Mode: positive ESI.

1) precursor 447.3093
81.0699 35 C6H9+
93.0698 27 C7H9+
95.0855 46 C7H11+
107.0855 37 C8H11+
109.1013 40 C8H13+
119.0855 27 C9H11+
121.1011 25 C9H13+
133.1012 31 C10H13+
145.1013 26 C11H13+
147.1169 30 C11H15+
159.1165 33 C12H15+
393.2776 41 C27H37O2+ (3 H2O lost)
411.2882 79 C27H39O3+ (2 H2O lost)
429.3009 100 C27H41O4+ (H2O lost)
ID: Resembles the [M+H-H2O]+ spectrum of cholic acid (CC(CCC(=O)O)C1CCC2C3C(O)CC4CC(O)CCC4(C)C3CC(O)C12C, m/z 391.2843); the precursor differs by +C3H4O. That gives C27H43O5+. The formula is firmer than the structure. tR 4.3 min.

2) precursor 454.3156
101.0597 24 C5H9O2+
107.0854 24 C8H11+
121.1010 28 C9H13+
145.1012 36 C11H13+
147.1168 100 C11H15+
157.1013 24 C12H13+
159.1168 60 C12H15+
165.1274 69 C11H17O+
173.1324 34 C13H17+
305.2256 32 C23H29+
323.2366 30 C23H31O+
355.2630 33 C24H35O2+ (CH9NO4 lost)
365.2473 62 C25H33O2+ (H11NO4 lost)
383.2585 89 C25H35O3+ (H9NO3 lost)
ID: Ion C25H44NO6+, likely [M+NH4]+ of C25H40O6; structure open. Likely class: Steroids and steroid derivatives. Estimated probability 0.97. tR 4.3 min.

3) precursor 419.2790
93.0699 46
95.0854 54 C7H11+
105.0699 56 C8H9+
107.0855 58 C8H11+
119.0854 46 C9H11+
121.1011 67 C9H13+
145.1009 55 C11H13+
159.1169 91 C12H15+
177.1270 51 C12H17O+
195.1377 55 C12H19O2+
205.1225 55 C13H17O2+
365.2474 66 C25H33O2+ (3 H2O lost)
383.2576 100 C25H35O3+ (2 H2O lost)
401.2700 91 C25H37O4+ (H2O lost)
ID: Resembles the [M+H]+ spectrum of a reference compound (CC(CCC(=O)O)C1CCC2C3CC(=O)C4CC(=O)CCC4(C)C3CCC12C, m/z 389.2686); the precursor differs by +CH2O. That gives C25H38O5 ([M+H]+). The link is tentative. tR 4.4 min.

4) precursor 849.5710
147.1166 3
157.1013 6 C12H13+
159.1169 5 C12H15+
311.1995 3
325.2521 4 C23H33O+
335.2366 19 C24H31O+
343.2633 4 C23H35O2+
353.2475 79 C24H33O2+
354.2509 8
371.2580 100 C24H35O3+
372.2614 9
389.2686 21 C24H37O4+
407.2793 7 C24H39O5+
425.2299 7
ID: The ion is C48H81O12+. Estimated probability 1.00. tR 4.3 min.
Candidates for C24H40O6 [2M+H]+, with the chance of each: CC(CCC(=O)O)C1CCC2C3C(O)C(O)C4CC(O)CCC4(C)C3CC(O)C12C, p=0.30; 1beta-Hydroxycholic acid, CC(CCC(=O)O)C1CCC2C3C(O)CC4CC(O)CC(O)C4(C)C3CC(O)C12C, p=0.07; 2b-Hydroxycholate, CC(CCC(=O)O)C1CCC2C3C(O)CC4CC(O)C(O)CC4(C)C3CC(O)C12C, p=0.06; CC(CCC(=O)O)C1CCC2C3C(O)CC4(O)CC(O)CCC4(C)C3CC(O)C12C, p=0.04; other, p=0.53

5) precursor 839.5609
93.9757 2
121.1012 2
180.1029 2
199.8988 3
335.2368 2
411.2521 2
412.2544 8
429.2592 17
430.2630 20
431.2764 100 C24H40NaO5+
432.2799 11
449.2907 3
492.7458 2
704.0786 3
ID: The ion is C48H80NaO10+. Estimated probability 1.00. tR 4.4 min.

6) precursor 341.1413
99.0440 11 C5H7O2+
133.1011 6 C10H13+
147.0805 4 C10H11O+
148.0886 8
163.0755 4 C10H11O2+
199.1115 12 C14H15O+
215.1431 11 C15H19O+
225.1273 4 C16H17O+
227.0737 28 C11H15O3S+
243.1377 99 C16H19O2+ (CH6O3S lost)
244.1407 7
261.1482 100 C16H21O3+ (CH4O2S lost)
262.1523 8
341.1398 9 C17H25O5S+ (precursor)
ID: The ion is C17H25O5S+. This ion alone may not settle the call. Estimated probability 0.94. tR 4.4 min.

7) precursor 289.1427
56.9653 41
81.0701 34 C6H9+
107.0856 35 C8H11+
109.1014 31 C8H13+
116.0020 41
161.0594 100 C10H9O2+
182.0951 29
196.0932 36
228.1146 31 C15H16O2+•
242.1981 29
243.1750 32
253.1945 27
271.2046 46
289.1441 56 C17H21O4+ (precursor)
ID: The ion is C17H21O4+. Estimated probability 0.98. tR 4.4 min.

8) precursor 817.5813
81.0700 8 C6H9+
105.0700 4
147.1166 4 C11H15+
159.1170 8 C12H15+
161.1324 9 C12H17+
175.1481 4 C13H19+
187.1482 5 C14H19+
301.2159 5 C20H29O2+
319.2407 4 C24H31+
337.2506 8
355.2632 100 C24H35O2+
356.2662 11
373.2738 61 C24H37O3+
374.2762 9
ID: The ion is C48H81O10+. Estimated probability 1.00. tR 4.3 min.
Candidates for C24H40O5 [2M+H]+, with the chance of each: Muricholic acid, CC(CCC(=O)O)C1CCC2C3C(O)C(O)C4CC(O)CCC4(C)C3CCC12C, p=0.30; other, p=0.70

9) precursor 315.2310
95.0854 6 C7H11+
157.1013 5 C12H13+
175.1117 10 C12H15O+
189.1272 7 C13H17O+
195.1167 25
209.1325 7
213.1273 8 C15H17O+
223.1482 5
251.1792 57 C19H23+ (C2H8O2 lost)
252.1824 8
269.1895 100 C19H25O+ (C2H6O lost)
270.1929 12
297.1844 12
315.2315 5 C21H31O2+ (precursor)
ID: The ion is C21H31O2+. Estimated probability 0.95. tR 4.4 min.

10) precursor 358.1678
99.0440 7 C5H7O2+
133.1010 2
148.0882 2
199.1114 5 C14H15O+
201.1273 2
215.1430 5 C15H19O+
227.0736 19 C11H15O3S+
243.1377 71 C16H19O2+
244.1412 5
261.1481 100 C16H21O3+ (CH7NO2S lost)
262.1516 8
323.1302 3
341.1417 32 C17H25O5S+ (NH3 lost)
342.1440 2
ID: The ion is C17H28NO5S+. Estimated probability 0.97. tR 4.4 min.

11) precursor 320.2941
58.0655 12 C3H8N+
91.0542 38 C7H7+
92.0575 2
95.0853 1
109.1008 1
119.0854 1
121.1012 1
149.0962 1
168.1021 1
228.2321 22 C14H30NO+ (C7H8 lost)
229.2349 2
249.1851 1
257.1892 1
320.2943 100 C21H38NO+ (precursor)
ID: Ion C21H38NO+, likely [M]+ of C21H38NO; structure open. Likely class: Benzene and substituted derivatives. Estimated probability 0.94. tR 4.4 min.
Candidates for C21H38NO [M]+, with the chance of each: benzyl-(12-hydroxydodecyl)-dimethylazanium, C[N+](C)(CCCCCCCCCCCCO)Cc1ccccc1, p=0.49; benzyl-(11-hydroxydodecyl)-dimethylazanium, CC(O)CCCCCCCCCC[N+](C)(C)Cc1ccccc1, p=0.08; benzyl-(2-hydroxydodecyl)-dimethylazanium, CCCCCCCCCCC(O)C[N+](C)(C)Cc1ccccc1, p=0.05; other, p=0.38

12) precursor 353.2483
81.0700 17 C6H9+
95.0854 16 C7H11+
107.0853 13 C8H11+
121.1012 14 C9H13+
145.1012 14 C11H13+
157.1011 41 C12H13+
159.1168 55 C12H15+
197.1323 16 C15H17+
199.1482 16 C15H19+
211.1480 34 C16H19+
225.1630 13 C17H21+
239.1793 13 C18H23+
335.2376 19 C24H31O+ (H2O lost)
353.2482 100 C24H33O2+ (precursor)
ID: The ion is C24H33O2+. Estimated probability 0.99. tR 4.2 min.

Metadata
Species: Rattus norvegicus
Instrument: maXis
This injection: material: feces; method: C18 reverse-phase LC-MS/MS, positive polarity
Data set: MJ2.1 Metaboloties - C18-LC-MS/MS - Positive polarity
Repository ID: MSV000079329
